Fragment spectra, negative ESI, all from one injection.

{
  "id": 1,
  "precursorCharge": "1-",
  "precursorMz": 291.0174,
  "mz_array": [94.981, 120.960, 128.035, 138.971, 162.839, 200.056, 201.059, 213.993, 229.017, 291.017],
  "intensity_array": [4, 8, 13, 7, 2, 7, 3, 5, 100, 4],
  "ion": ["CH3O3S-", "C2HO4S-", "", "C2H3O5S-", "", "", "", "", "C9H9O5S-", "C10H11O8S- precursor"]
}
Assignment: Ion C10H11O8S-, likely [M-H]- of C10H12O8S; structure open. Estimated probability 0.92. Observed at 59 s. CE 30.
Ranked candidates for C10H12O8S [M-H]-: 0.20 COc1cc(C(O)C(C(=O)O)S(=O)(=O)O)ccc1O (in silico); 0.80 not listed

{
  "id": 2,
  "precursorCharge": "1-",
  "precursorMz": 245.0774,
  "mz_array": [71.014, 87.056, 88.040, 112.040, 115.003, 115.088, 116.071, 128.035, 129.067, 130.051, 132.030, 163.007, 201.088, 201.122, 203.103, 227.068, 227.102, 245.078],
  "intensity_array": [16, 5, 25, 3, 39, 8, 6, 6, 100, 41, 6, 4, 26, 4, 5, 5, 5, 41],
  "ion": ["C3H3O2-", "C3H7N2O-", "C3H6NO2-", "", "C4H3O4-", "C5H11N2O-", "C5H10NO2-", "C5H6NO3-", "C5H9N2O2-", "C5H8NO3-", "C4H6NO4-", "", "C8H13N2O4-", "", "", "", "", "C9H13N2O6- precursor"]
}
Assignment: Ion formula C9H13N2O6-; adduct and structure open. Estimated probability 1.00. Observed at 59 s. CE 30.

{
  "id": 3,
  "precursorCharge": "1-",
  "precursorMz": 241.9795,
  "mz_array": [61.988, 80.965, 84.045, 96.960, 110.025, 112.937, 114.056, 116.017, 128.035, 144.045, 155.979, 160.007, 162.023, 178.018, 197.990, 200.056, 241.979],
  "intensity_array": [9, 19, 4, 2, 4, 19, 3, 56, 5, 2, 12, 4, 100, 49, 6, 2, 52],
  "ion": ["", "HO3S-", "C4H6NO-", "", "C5H4NO2-", "HO3S2-", "", "C4H6NOS-", "C5H6NO3-", "", "C2H6NO3S2-", "C5H6NO3S-", "C5H8NO3S-", "C5H8NO4S-", "C4H8NO4S2-", "", "C5H8NO6S2- precursor"]
}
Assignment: Ion C5H8NO6S2-, likely [M-H]- of C5H9NO6S2; structure open. Class: Carboxylic acids and derivatives. Estimated probability 0.99. Observed at 59 s. CE 30.
Ranked candidates for C5H9NO6S2 [M-H]-: 0.22 CC(=O)NC(CSS(=O)(=O)O)C(=O)O (in silico); 0.78 not listed

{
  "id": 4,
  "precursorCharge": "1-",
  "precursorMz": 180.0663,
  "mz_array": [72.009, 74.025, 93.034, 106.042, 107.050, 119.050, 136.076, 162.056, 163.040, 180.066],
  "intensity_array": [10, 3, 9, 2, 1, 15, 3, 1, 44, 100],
  "ion": ["C2H2NO2-", "C2H4NO2- glycinate", "C6H5O-", "", "C7H7O-", "C8H7O-", "C8H10NO-", "C9H8NO2-", "C9H7O3-", "C9H10NO3- precursor"]
}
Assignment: Neutral formula C9H11NO3 ([M-H]-); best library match Tyrosine, SMILES NC(Cc1ccc(O)cc1)C(=O)O. A positional isomer or stereoisomer could give the same spectrum. Compound class: Carboxylic acids and derivatives. Observed at 60 s. CE 30.

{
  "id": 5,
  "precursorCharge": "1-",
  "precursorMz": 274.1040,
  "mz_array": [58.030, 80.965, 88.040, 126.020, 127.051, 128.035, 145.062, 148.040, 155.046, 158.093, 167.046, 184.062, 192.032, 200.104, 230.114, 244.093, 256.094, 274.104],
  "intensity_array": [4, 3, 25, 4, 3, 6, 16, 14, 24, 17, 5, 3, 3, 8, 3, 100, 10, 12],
  "ion": ["", "", "C3H6NO2-", "C5H4NO3-", "", "C5H6NO3-", "C5H9N2O3-", "C8H6NO2-", "C6H7N2O3-", "C6H12N3O2-", "C7H7N2O3-", "", "", "C8H14N3O3-", "", "C9H14N3O5-", "C10H14N3O5-", "C10H16N3O6- precursor"]
}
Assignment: Ion C10H16N3O6-, likely [M-H]- of C10H17N3O6; structure open. Class: Polypeptides. Estimated probability 1.00. Observed at 60 s. CE 30.

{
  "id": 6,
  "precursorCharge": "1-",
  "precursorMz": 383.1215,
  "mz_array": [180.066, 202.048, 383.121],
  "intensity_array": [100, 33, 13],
  "ion": ["C9H10NO3-", "C9H9NNaO3-", "C18H20N2NaO6- precursor"]
}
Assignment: Ion formula C18H20N2NaO6-; adduct and structure open. This ion alone may not settle the call. Estimated probability 0.97. Observed at 60 s. CE 30.

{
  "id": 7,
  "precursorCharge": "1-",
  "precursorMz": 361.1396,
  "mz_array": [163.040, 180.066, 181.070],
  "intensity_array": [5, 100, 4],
  "ion": ["C9H7O3-", "C9H10NO3-", ""]
}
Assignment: Ion formula C18H21N2O6-; adduct and structure open. Class: Carboxylic acids and derivatives. Estimated probability 0.99. Observed at 61 s. CE 30.

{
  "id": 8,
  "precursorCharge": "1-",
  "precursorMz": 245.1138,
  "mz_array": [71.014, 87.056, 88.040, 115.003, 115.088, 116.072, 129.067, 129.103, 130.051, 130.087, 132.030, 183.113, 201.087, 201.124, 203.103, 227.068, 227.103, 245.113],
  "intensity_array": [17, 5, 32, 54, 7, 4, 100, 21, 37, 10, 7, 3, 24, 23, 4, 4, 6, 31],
  "ion": ["C3H3O2-", "C3H7N2O-", "C3H6NO2-", "C4H3O4-", "C5H11N2O-", "", "C5H9N2O2-", "C6H13N2O-", "C5H8NO3-", "C6H12NO2-", "C4H6NO4-", "", "C8H13N2O4-", "C9H17N2O3-", "", "", "C10H15N2O4-", "C10H17N2O5- precursor"]
}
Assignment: Ion C10H17N2O5-, likely [M-H]- of C10H18N2O5; structure open. Estimated probability 0.99. Observed at 61 s. CE 30.

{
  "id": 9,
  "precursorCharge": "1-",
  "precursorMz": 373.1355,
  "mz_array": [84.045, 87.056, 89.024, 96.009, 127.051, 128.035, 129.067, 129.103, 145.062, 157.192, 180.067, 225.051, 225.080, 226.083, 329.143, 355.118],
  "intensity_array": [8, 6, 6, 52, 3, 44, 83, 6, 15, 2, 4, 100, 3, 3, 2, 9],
  "ion": ["C4H6NO-", "C3H7N2O-", "C3H5O3-", "C4H2NO2-", "", "C5H6NO3-", "C5H9N2O2-", "C6H13N2O-", "C5H9N2O3-", "", "", "C9H9N2O5-", "", "", "", ""]
}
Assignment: Ion C14H21N4O8-, likely [M-H]- of C14H22N4O8; structure open. Estimated probability 0.99. Observed at 61 s. CE 30.
Ranked candidates for C14H22N4O8 [M-H]-: 0.16 CC(=O)NC(C)C(=O)NC(CC(=O)O)C(=O)NC(CCC(N)=O)C(=O)O (in silico); 0.04 NC(=O)CCC(NC(=O)C(CC(=O)O)NC(=O)C1CC(O)CN1)C(=O)O (in silico); 0.80 not listed

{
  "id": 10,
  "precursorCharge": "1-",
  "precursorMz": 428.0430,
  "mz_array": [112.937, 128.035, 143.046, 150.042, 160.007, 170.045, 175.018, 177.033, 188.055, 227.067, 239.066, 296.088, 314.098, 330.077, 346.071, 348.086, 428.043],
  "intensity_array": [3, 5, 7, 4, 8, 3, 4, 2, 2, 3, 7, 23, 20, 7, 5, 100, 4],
  "ion": ["", "C5H6NO3-", "C5H7N2O3-", "C5H12NS2-", "C5H6NO3S-", "", "C5H7N2O3S-", "", "", "", "C10H11N2O5-", "", "C12H16N3O7-", "C12H16N3O6S-", "C12H16N3O7S-", "C12H18N3O7S-", "C12H18N3O10S2- precursor"]
}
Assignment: Ion C12H18N3O10S2-, likely [M-H]- of C12H19N3O10S2; structure open. Estimated probability 0.99. Observed at 61 s. CE 30.
Ranked candidates for C12H19N3O10S2 [M-H]-: 0.22 CC(=O)NC(CCC(=O)NC(CSS(=O)(=O)O)C(=O)NCC(=O)O)C(=O)O (in silico); 0.78 not listed

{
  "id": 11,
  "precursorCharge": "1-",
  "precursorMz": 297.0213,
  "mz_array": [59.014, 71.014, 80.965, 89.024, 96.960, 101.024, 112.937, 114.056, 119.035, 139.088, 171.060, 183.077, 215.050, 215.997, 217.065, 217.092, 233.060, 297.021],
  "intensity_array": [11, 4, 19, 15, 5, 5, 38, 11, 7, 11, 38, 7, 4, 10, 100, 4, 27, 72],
  "ion": ["C2H3O2-", "", "HO3S-", "C3H5O3-", "HO4S-", "C4H5O3-", "HO3S2-", "C5H8NO2-", "C4H7O4-", "C7H11N2O-", "C7H11N2OS-", "C8H11N2O3-", "", "C7H6NO5S-", "C8H13N2O3S-", "", "C8H13N2O4S-", "C8H13N2O6S2- precursor"]
}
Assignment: Ion C8H13N2O6S2-, likely [M-H]- of C8H14N2O6S2; structure open. Class: Carboxylic acids and derivatives. Estimated probability 0.99. Observed at 62 s. CE 30.
Ranked candidates for C8H14N2O6S2 [M-H]-: 0.22 NC(CSS(=O)(=O)O)C(=O)N1CCCC1C(=O)O (in silico); 0.78 not listed

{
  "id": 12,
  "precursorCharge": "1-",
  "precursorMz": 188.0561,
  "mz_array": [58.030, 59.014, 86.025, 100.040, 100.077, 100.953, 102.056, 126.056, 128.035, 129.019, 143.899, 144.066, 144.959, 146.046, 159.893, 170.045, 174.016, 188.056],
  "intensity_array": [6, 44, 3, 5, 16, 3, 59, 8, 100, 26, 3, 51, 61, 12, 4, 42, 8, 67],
  "ion": ["C2H4NO-", "C2H3O2-", "", "C4H6NO2-", "C5H10NO-", "", "C4H8NO2-", "C6H8NO2-", "C5H6NO3-", "C5H5O4-", "", "C6H10NO3-", "", "C5H8NO4-", "", "C7H8NO4-", "", "C7H10NO5- precursor"]
}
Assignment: Ion formula C7H10NO5-; adduct and structure open. Class: Carboxylic acids and derivatives. Estimated probability 1.00. Observed at 62 s. CE 30.

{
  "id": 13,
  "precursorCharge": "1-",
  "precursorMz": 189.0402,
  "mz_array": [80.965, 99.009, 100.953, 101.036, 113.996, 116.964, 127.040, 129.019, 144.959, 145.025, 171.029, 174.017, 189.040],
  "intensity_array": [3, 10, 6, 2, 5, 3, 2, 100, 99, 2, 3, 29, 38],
  "ion": ["", "C4H3O3-", "", "", "", "", "", "C5H5O4-", "", "", "", "C6H6O6-•", "C7H9O6- precursor"]
}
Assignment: Ion formula C7H9O6-; adduct and structure open. Estimated probability 0.97. Observed at 62 s. CE 30.

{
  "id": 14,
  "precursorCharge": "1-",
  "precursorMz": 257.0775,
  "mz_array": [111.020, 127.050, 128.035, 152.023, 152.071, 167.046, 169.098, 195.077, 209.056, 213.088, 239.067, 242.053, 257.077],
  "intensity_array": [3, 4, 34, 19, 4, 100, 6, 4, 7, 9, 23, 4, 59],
  "ion": ["", "", "C5H6NO3-", "C6H4N2O3-•", "C8H10NO2-", "C7H7N2O3-", "C8H13N2O2-", "C9H11N2O3-", "C9H9N2O4-", "C9H13N2O4-", "C10H11N2O5-", "", "C10H13N2O6- precursor"]
}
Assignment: Ion formula C10H13N2O6-; adduct and structure open. Class: Carboxylic acids and derivatives. Estimated probability 1.00. Observed at 62 s. CE 30.

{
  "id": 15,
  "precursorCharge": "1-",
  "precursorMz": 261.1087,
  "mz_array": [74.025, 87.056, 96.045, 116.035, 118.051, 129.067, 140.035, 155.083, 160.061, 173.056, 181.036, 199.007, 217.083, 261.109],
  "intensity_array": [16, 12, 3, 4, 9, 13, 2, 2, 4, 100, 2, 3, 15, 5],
  "ion": ["C2H4NO2-", "C3H7N2O-", "", "", "C4H8NO3-", "C5H9N2O2-", "", "", "", "C6H9N2O4-", "", "", "C8H13N2O5-", "C10H17N2O6- precursor"]
}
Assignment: Ion C10H17N2O6-, likely [M-H]- of C10H18N2O6; structure open. Class: Carboxylic acids and derivatives. Estimated probability 0.99. Observed at 63 s. CE 30.
Ranked candidates for C10H18N2O6 [M-H]-: 0.11 CC(=O)NC(C(=O)NC(C(=O)O)C(C)O)C(C)O (in silico); 0.04 CC(O)CC(=O)NCC(=O)NC(C(=O)O)C(C)O (in silico); 0.85 not listed

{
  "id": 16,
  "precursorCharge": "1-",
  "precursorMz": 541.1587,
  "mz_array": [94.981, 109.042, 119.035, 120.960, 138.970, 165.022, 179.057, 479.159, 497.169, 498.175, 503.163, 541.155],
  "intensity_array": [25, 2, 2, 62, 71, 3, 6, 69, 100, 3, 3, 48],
  "ion": ["CH3O3S-", "", "", "C2HO4S-", "C2H3O5S-", "", "", "C22H28FN4O3S2-", "C22H30FN4O4S2-", "", "", "C23H30FN4O6S2- precursor"]
}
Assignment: Level 4: C23H31FN4O6S2 | [M-H]-. Observed at 63 s. CE 30.

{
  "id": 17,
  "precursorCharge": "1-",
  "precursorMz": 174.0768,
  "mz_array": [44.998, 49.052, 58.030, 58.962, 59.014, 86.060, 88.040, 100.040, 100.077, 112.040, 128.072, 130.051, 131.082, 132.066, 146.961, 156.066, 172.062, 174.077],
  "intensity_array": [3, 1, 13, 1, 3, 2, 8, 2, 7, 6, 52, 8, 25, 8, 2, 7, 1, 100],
  "ion": ["CHO2-", "", "C2H4NO-", "", "C2H3O2-", "", "C3H6NO2-", "C4H6NO2-", "C5H10NO-", "C5H6NO2-", "C6H10NO2-", "C5H8NO3-", "", "C5H10NO3-", "", "C7H10NO3-", "", "C7H12NO4- precursor"]
}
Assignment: Ion formula C7H12NO4-; adduct and structure open. Estimated probability 1.00. Observed at 63 s. CE 30.

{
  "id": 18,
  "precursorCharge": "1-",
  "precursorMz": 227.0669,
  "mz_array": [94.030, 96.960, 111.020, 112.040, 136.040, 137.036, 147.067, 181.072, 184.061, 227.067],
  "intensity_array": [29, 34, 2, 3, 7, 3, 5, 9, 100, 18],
  "ion": ["C5H4NO-", "", "", "", "C7H6NO2-", "", "", "", "C8H10NO4-", "C9H11N2O5- precursor"]
}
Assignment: Ion C9H11N2O5-, likely [M-H]- of C9H12N2O5; structure open. Estimated probability 0.98. Observed at 63 s. CE 30.
Ranked candidates for C9H12N2O5 [M-H]-: 0.34 deoxyuridine, O=c1ccn(C2CC(O)C(CO)O2)c(=O)[nH]1; 0.66 not listed

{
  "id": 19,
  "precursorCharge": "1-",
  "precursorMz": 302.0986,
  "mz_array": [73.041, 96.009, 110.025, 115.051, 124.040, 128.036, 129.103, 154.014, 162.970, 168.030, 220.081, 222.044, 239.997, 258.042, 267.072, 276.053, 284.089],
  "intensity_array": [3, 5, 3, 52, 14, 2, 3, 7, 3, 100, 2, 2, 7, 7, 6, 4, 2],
  "ion": ["", "C4H2NO2-", "", "C4H7N2O2-", "C6H6NO2-", "", "", "C6H4NO4-", "", "C7H6NO4-", "", "", "", "", "", "", ""]
}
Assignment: Ion formula C11H16N3O7-; adduct and structure open. Estimated probability 1.00. Observed at 64 s. CE 30.

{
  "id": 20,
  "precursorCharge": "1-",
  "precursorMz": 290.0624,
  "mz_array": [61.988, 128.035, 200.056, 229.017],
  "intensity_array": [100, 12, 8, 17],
  "ion": ["", "C5H6NO3-", "C8H10NO5-", ""]
}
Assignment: Formula only (level 4): ion C9H12N3O8-; adduct uncertain. Observed at 64 s. CE 30.

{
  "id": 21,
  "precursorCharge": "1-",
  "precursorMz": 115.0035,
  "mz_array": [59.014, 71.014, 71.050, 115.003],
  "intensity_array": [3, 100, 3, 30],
  "ion": ["", "C3H3O2-", "", "C4H3O4- precursor"]
}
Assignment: Ion formula C4H3O4-; adduct and structure open. Estimated probability 1.00. Observed at 64 s. CE 30.

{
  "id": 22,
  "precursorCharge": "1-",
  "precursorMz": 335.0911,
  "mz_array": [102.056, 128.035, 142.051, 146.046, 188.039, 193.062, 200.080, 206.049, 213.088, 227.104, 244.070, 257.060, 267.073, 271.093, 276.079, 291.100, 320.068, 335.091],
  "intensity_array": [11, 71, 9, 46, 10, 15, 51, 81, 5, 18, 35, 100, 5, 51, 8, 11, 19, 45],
  "ion": ["C4H8NO2-", "C5H6NO3-", "C6H8NO3-", "C5H8NO4-", "C7H10NO3S-", "C9H9N2O3-", "C8H12N2O4-•", "C7H12NO4S-", "C9H13N2O4-", "C10H15N2O4-", "C9H12N2O6-•", "C10H13N2O4S-", "", "C11H15N2O6-", "", "", "C11H16N2O7S-•", "C12H19N2O7S- precursor"]
}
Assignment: Ion C12H19N2O7S-, likely [M-H]- of C12H20N2O7S; structure open. Estimated probability 1.00. Observed at 64 s. CE 30.
Ranked candidates for C12H20N2O7S [M-H]-: 0.18 CC(=O)NC(CCS(C)=O)C(=O)NC(CCC(=O)O)C(=O)O (in silico); 0.82 not listed

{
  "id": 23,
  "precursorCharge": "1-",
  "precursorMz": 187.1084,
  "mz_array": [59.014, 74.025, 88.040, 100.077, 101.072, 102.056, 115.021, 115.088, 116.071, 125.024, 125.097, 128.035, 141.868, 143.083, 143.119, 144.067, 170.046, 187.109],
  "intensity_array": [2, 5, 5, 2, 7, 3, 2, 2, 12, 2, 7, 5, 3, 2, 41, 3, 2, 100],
  "ion": ["C2H3O2-", "C2H4NO2-", "C3H6NO2-", "", "C4H9N2O-", "C4H8NO2-", "", "C5H11N2O-", "C5H10NO2-", "", "", "C5H6NO3-", "", "", "C7H15N2O-", "C6H10NO3-", "", "C8H15N2O3- precursor"]
}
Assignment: Ion C8H15N2O3-, likely [M-H]- of C8H16N2O3; structure open. Class: Carboxylic acids and derivatives. Estimated probability 0.97. Observed at 64 s. CE 30.
Ranked candidates for C8H16N2O3 [M-H]-: 0.37 Ala-Val, CC(N)C(=O)NC(C(=O)O)C(C)C; 0.63 not listed

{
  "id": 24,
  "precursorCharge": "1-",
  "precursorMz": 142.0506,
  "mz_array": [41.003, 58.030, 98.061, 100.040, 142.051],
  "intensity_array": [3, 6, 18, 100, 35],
  "ion": ["", "C2H4NO-", "C5H8NO-", "C4H6NO2-", "C6H8NO3- precursor"]
}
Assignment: Ion formula C6H8NO3-; adduct and structure open. Class: Carboxylic acids and derivatives. Estimated probability 1.00. Observed at 64 s. CE 30.

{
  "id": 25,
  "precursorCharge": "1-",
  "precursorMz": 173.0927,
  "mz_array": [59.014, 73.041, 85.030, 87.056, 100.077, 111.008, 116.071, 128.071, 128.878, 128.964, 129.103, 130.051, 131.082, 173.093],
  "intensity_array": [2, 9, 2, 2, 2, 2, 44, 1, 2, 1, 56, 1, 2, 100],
  "ion": ["", "C2H5N2O-", "C4H5O2-", "", "", "", "C5H10NO2-", "", "", "", "C6H13N2O-", "", "", "C7H13N2O3- precursor"]
}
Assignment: Ion formula C7H13N2O3-; adduct and structure open. Class: Carboxylic acids and derivatives. May be an in-source fragment. Estimated probability 1.00. Observed at 64 s. CE 30.

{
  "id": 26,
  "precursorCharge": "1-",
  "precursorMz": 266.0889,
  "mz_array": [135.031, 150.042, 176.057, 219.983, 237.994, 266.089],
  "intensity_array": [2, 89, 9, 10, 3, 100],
  "ion": ["", "C5H4N5O-", "C7H6N5O-", "", "", "C10H12N5O4- precursor"]
}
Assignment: Ion formula C10H12N5O4-; adduct and structure open. Class: Purine nucleosides. Estimated probability 1.00. Observed at 65 s. CE 30.

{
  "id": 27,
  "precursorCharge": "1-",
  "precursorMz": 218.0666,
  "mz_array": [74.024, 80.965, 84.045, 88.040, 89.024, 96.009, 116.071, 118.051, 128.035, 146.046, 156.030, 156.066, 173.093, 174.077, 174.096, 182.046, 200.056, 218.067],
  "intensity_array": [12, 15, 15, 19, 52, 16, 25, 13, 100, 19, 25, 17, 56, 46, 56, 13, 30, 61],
  "ion": ["C2H4NO2-", "", "C4H6NO-", "C3H6NO2-", "C3H5O3-", "C4H2NO2-", "C5H10NO2-", "C4H8NO3-", "C5H6NO3-", "C5H8NO4-", "C6H6NO4-", "C7H10NO3-", "", "C7H12NO4-", "", "C8H8NO4-", "C8H10NO5-", "C8H12NO6- precursor"]
}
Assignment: Ion formula C8H12NO6-; adduct and structure open. Class: Carboxylic acids and derivatives. Estimated probability 1.00. Observed at 65 s. CE 30.

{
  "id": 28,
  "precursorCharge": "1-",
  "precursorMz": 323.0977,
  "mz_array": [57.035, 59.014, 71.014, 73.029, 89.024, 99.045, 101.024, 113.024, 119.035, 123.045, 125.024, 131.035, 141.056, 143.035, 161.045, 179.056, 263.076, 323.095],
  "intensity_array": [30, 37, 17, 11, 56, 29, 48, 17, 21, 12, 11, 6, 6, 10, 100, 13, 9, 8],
  "ion": ["C3H5O-", "C2H3O2-", "C3H3O2-", "C3H5O2-", "C3H5O3-", "C5H7O2-", "C4H5O3-", "C5H5O3-", "C4H7O4-", "C7H7O2-", "C6H5O3-", "C5H7O4-", "C7H9O3-", "C6H7O4-", "C6H9O5-", "C6H11O6-", "C10H15O8-", "C12H19O10- precursor"]
}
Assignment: Ion formula C12H19O10-; adduct and structure open. Estimated probability 1.00. Observed at 65 s. CE 30.

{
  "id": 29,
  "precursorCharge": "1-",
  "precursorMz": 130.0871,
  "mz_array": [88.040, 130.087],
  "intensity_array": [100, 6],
  "ion": ["C3H6NO2-", "C6H12NO2- precursor"]
}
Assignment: Ion formula C6H12NO2-; adduct and structure open. May be an in-source fragment. Estimated probability 0.98. Observed at 65 s. CE 30.

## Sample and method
Organism or sample type: Mus musculus
Acquired on: Thermo Orbitrap Exploris 120
Time: 8 weeks
Dose: 24 mg/kg
Material: ileal contents
Strain: C57BL/6J
Extract: 80% methanol-water
Treatment: sodium fluoride (gavage)
Study: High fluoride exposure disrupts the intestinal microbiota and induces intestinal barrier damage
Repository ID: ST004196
